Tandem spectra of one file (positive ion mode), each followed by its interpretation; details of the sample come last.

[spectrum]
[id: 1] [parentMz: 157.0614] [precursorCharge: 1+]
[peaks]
{68.9969, 0.188} C3HO2+ (C3H8N2O lost), {97.0285, 1.000} C5H5O2+ (CH4N2O lost), {98.0309, 0.069}, {114.0540, 0.080} C5H8NO2+ (HNCO lost), {157.0614, 0.161} C6H9N2O3+ (precursor)
Assignment: Composition C6H9N2O3+; not identified further. Likely class: Diazines. Possibly formed in the source. Confidence 1.00. Eluted at 5.0 min.

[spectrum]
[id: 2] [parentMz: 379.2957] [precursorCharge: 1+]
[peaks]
{129.0704, 0.132} C10H9+, {133.0648, 0.134} C9H9O+, {147.0813, 0.341} C10H11O+, {151.0750, 0.364} C9H11O2+, {157.1026, 0.145} C12H13+
{161.0968, 0.203} C11H13O+, {163.0755, 0.395} C10H11O2+, {171.1178, 0.138} C13H15+, {175.0755, 0.352} C11H11O2+, {185.0949, 0.176} C13H13O+
{189.0919, 0.177} C12H13O2+, {203.1077, 0.252} C13H15O2+, {227.1816, 0.195}, {245.1904, 0.342} C17H25O+, {255.1757, 0.147}
{273.1856, 0.396}, {290.2108, 0.171} C18H28NO2+ (C4H11NO lost), {344.2580, 0.842} C22H34NO2+ (H2O + NH3 lost), {345.2630, 0.259}, {361.2868, 1.000} C22H37N2O2+ (H2O lost)
{362.2836, 0.192}, {379.2974, 0.140} C22H39N2O3+ (precursor)
Assignment: Ion C22H39N2O3+, likely [M+H]+ of C22H38N2O3; structure open. Confidence 0.77. Eluted at 5.5 min.

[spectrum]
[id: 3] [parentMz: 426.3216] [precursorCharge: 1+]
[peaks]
{145.1014, 0.047} C11H13+, {147.1186, 0.061} C11H15+, {159.1162, 0.065} C12H15+, {161.1326, 0.055} C12H17+, {199.1485, 0.057} C15H19+
{213.1645, 0.081} C16H21+, {227.1806, 0.053} C17H23+, {245.1535, 0.101}, {254.2019, 0.052}, {337.2582, 0.050}
{355.2635, 1.000} C24H35O2+ (H9NO3 lost), {356.2676, 0.263}, {357.2718, 0.055}, {371.2589, 0.046}, {373.2744, 0.093} C24H37O3+ (2 H2O + NH3 lost)
{411.2241, 0.051}
Assignment: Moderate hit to cholic acid, CC(CCC(=O)O)C1CCC2C3C(O)CC4CC(O)CCC4(C)C3CC(O)C12C; C24H40O5 as [M+NH4]+. The formula is firmer than the structure. Compound class: Steroids and steroid derivatives. Eluted at 5.8 min.

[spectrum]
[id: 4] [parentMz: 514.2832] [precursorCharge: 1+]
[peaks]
{126.0219, 1.000} C2H8NO3S+, {135.1165, 0.116} C10H15+, {147.1171, 0.246} C11H15+, {159.1189, 0.283}, {161.1340, 0.174} C12H17+
{199.1483, 0.151} C15H19+, {208.0598, 0.113} C10H10NO4+, {209.1325, 0.138} C16H17+, {271.2069, 0.109}, {307.2408, 0.214} C23H31+
{319.2421, 0.114} C24H31+, {325.2543, 0.192}, {335.2371, 0.419} C24H31O+, {336.2419, 0.138}, {337.2534, 0.396}
{353.2494, 0.302}, {355.2630, 0.269} C24H35O2+, {460.2516, 0.122} C26H38NO4S+ (3 H2O lost), {462.2667, 0.446}, {463.2723, 0.115}
{478.2619, 0.166} C26H40NO5S+ (2 H2O lost), {480.2780, 0.218}
Assignment: Best ion formula, uncertain: C26H44NO7S+. Confidence 0.88. Eluted at 4.9 min.

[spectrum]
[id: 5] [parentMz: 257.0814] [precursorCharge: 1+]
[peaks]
{91.0511, 0.049}, {103.0543, 0.217} C8H7+, {131.0485, 0.371} C9H7O+, {153.0192, 1.000} C7H5O4+, {154.0222, 0.100}
{257.0796, 0.149} C15H13O4+ (precursor)
Assignment: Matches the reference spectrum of Pinocembrin. Formula C15H12O4, ion [M+H]+, structure O=C1CC(c2ccccc2)Oc2cc(O)cc(O)c21. Eluted at 5.9 min.

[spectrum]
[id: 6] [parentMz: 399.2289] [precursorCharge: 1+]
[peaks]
{83.0872, 0.066} C6H11+, {107.0499, 0.195} C7H7O+, {108.0808, 0.219} C7H10N+, {126.0902, 0.076} C7H12NO+, {145.1011, 0.042} C11H13+
{150.0923, 0.222} C9H12NO+, {166.0849, 0.091}, {167.1012, 0.055}, {168.1024, 1.000} C9H14NO2+, {169.1045, 0.112}
{180.0999, 0.086}, {214.1238, 0.256} C14H16NO+, {215.1217, 0.057}, {233.1689, 0.042}, {272.1291, 0.465} C16H18NO3+
{273.1348, 0.092}, {274.1441, 0.600} C16H20NO3+, {275.1497, 0.164}, {293.1873, 0.081} C16H25N2O3+, {339.2050, 0.060} C21H27N2O2+ (C2H4O2 lost)
{397.2483, 0.042}, {399.2265, 0.057} C23H31N2O4+ (precursor)
Assignment: Ion C23H31N2O4+, likely [M+H]+ of C23H30N2O4; structure open. Confidence 0.94. Eluted at 5.5 min.

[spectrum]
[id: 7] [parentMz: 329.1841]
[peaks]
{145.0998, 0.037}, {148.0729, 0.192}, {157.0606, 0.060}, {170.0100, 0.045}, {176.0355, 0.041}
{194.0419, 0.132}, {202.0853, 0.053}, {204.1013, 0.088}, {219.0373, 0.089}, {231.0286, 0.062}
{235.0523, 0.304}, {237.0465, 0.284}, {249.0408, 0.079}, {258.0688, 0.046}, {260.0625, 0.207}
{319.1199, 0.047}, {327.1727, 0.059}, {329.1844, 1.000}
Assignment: Not annotated. Eluted at 5.1 min.

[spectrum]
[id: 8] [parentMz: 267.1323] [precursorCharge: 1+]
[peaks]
{97.0279, 0.218} C5H5O2+, {98.9871, 0.056}, {114.0556, 0.140} C5H8NO2+, {129.0677, 0.098}, {151.0757, 0.349} C9H11O2+
{157.0387, 0.050}, {157.0612, 1.000}, {158.0659, 0.054}, {163.1132, 0.050}, {250.1064, 0.058} C11H17NNaO4+ (NH3 lost)
Assignment: Ion C11H20N2NaO4+, likely [M+Na]+ of C11H20N2O4; structure open. Likely class: Carboxylic acids and derivatives. Another ion of the same compound would help confirm this. Confidence 0.93. Eluted at 5.2 min.

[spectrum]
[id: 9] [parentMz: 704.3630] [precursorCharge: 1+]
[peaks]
{70.0659, 0.090} C4H8N+, {84.0438, 0.068} C4H6NO+, {86.0972, 0.150} C5H12N+, {101.0703, 0.114} C4H9N2O+, {120.0815, 0.536} C8H10N+
{136.0754, 0.078} C8H10NO+, {165.1008, 0.201}, {173.0910, 0.155}, {183.1490, 0.086} C10H19N2O+, {201.0877, 0.557}
{201.1215, 0.126}, {228.1342, 0.071} C10H18N3O3+, {229.1555, 1.000} C11H21N2O3+, {230.1599, 0.103}, {249.1617, 0.069} C14H21N2O2+
{276.1358, 0.443} C14H18N3O3+, {277.1358, 0.094} C18H17N2O+, {339.2076, 0.095} C21H27N2O2+, {348.1563, 0.236}, {365.1830, 0.160}
{366.1880, 0.073}, {476.2164, 0.238} C22H30N5O7+
Assignment: Ion C33H50N7O10+, likely [M+H]+ of C33H49N7O10; structure open. Likely class: Polypeptides. Confidence 0.94. Eluted at 4.2 min.

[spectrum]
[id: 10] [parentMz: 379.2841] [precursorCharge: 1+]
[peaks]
{111.0459, 0.049}, {123.0438, 1.000} C7H7O2+, {124.0450, 0.123}, {137.0603, 0.129} C8H9O2+, {149.0591, 0.057} C9H9O2+
{151.0794, 0.050}, {333.2762, 0.142} C22H37O2+ (CH2O2 lost), {339.2191, 0.046}, {353.1964, 0.059}, {357.2288, 0.072}
{361.2746, 0.252} C23H37O3+ (H2O lost), {362.2800, 0.050}, {371.2072, 0.071}
Assignment: Composition C23H39O4+; not identified further. Confidence 0.93. Eluted at 7.5 min.

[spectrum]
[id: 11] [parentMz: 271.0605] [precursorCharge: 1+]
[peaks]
{97.0287, 0.053} C5H5O2+, {119.0489, 0.069} C8H7O+, {123.0425, 0.052}, {145.0287, 0.045} C9H5O2+, {153.0190, 0.270} C7H5O4+
{157.0647, 0.242} C11H9O+, {158.0622, 0.107}, {165.0164, 0.042}, {215.0707, 0.170} C13H11O3+ (C2O2 lost), {243.0645, 0.119} C14H11O4+ (CO lost)
{253.0488, 0.071} C15H9O4+ (H2O lost), {271.0621, 1.000} C15H11O5+ (precursor)
Assignment: Composition C15H11O5+; not identified further. Confidence 1.00. Eluted at 5.1 min.

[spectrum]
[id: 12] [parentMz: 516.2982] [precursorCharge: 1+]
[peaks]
{126.0223, 1.000} C2H8NO3S+, {147.1162, 0.127} C11H15+, {159.1166, 0.271} C12H15+, {161.1336, 0.202} C12H17+, {173.1329, 0.103} C13H17+
{175.1108, 0.094} C12H15O+, {199.1480, 0.161} C15H19+, {208.0646, 0.153} C7H14NO4S+, {213.1644, 0.103} C16H21+, {253.1966, 0.158}
{307.2405, 0.203} C23H31+, {319.2445, 0.154}, {325.2540, 0.208}, {335.2367, 0.196} C24H31O+, {337.2532, 0.451} C24H33O+
{338.2558, 0.159}, {353.2485, 0.245}, {355.2633, 0.299} C24H35O2+, {462.2688, 0.390} C26H40NO4S+ (3 H2O lost), {463.2705, 0.137}
{478.2621, 0.136}, {480.2752, 0.220} C26H42NO5S+ (2 H2O lost)
Assignment: Ion C26H46NO7S+, likely [M+H]+ of C26H45NO7S; structure open. Likely class: Steroids and steroid derivatives. Confidence 0.93. Eluted at 4.8 min.
Chance of each structure for C26H45NO7S [M+H]+: 0.30 taurohyocholic acid, CC(CCC(=O)NCCS(=O)(=O)O)C1CCC2C3C(O)C(O)C4CC(O)CCC4(C)C3CCC12C; 0.05 CC(CCC(=O)NCCS(=O)(=O)O)C1CCC2C3(O)CCC4CC(O)CCC4(C)C3CC(O)C12C; 0.03 CC(CCC(=O)NCCS(=O)(=O)O)C1CCC2C3CC(O)C4CC(O)CCC4(C)C3CC(O)C12C; 0.62 not listed

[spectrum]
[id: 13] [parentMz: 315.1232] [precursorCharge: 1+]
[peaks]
{86.0985, 0.045}, {93.0701, 0.057} C7H9+, {105.0695, 0.186} C8H9+, {107.0493, 0.269} C7H7O+, {121.0287, 0.046} C7H5O2+
{123.0444, 0.149} C7H7O2+, {133.0646, 1.000} C9H9O+, {134.0698, 0.137}, {145.0657, 0.273} C10H9O+, {146.0691, 0.098}
{149.0587, 0.091} C9H9O2+, {159.0811, 0.103} C11H11O+, {161.0598, 0.105} C10H9O2+, {175.0762, 0.054} C11H11O2+, {237.0907, 0.055} C16H13O2+ (C2H6O3 lost)
{279.1008, 0.077} C18H15O3+ (2 H2O lost)
Assignment: Ion C18H19O5+, likely [M+H]+ of C18H18O5; structure open. Likely class: Furanoid lignans. Confidence 0.92. Eluted at 4.6 min.
Chance of each structure for C18H18O5 [M+H]+: 0.21 5-Hydroxyenterolactone, O=C1OCC(Cc2cccc(O)c2)C1Cc1cc(O)cc(O)c1; 0.10 4'-Hydroxyenterolactone, O=C1OCC(Cc2ccc(O)c(O)c2)C1Cc1cccc(O)c1; 0.08 4-Hydroxyenterolactone, O=C1OCC(Cc2cccc(O)c2)C1Cc1ccc(O)c(O)c1; 0.04 2-Hydroxyenterolactone, O=C1OCC(Cc2cccc(O)c2)C1Cc1cccc(O)c1O; 0.04 6-Hydroxyenterolactone, O=C1OCC(Cc2cccc(O)c2)C1Cc1cc(O)ccc1O; 0.53 not listed

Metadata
Sample origin: Rattus norvegicus
MS platform: impact
Study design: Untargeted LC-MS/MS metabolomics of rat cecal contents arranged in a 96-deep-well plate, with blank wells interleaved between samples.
Sample metadata: method: C18 reversed-phase UHPLC, positive mode, Bruker maXis Impact; material: cecal content
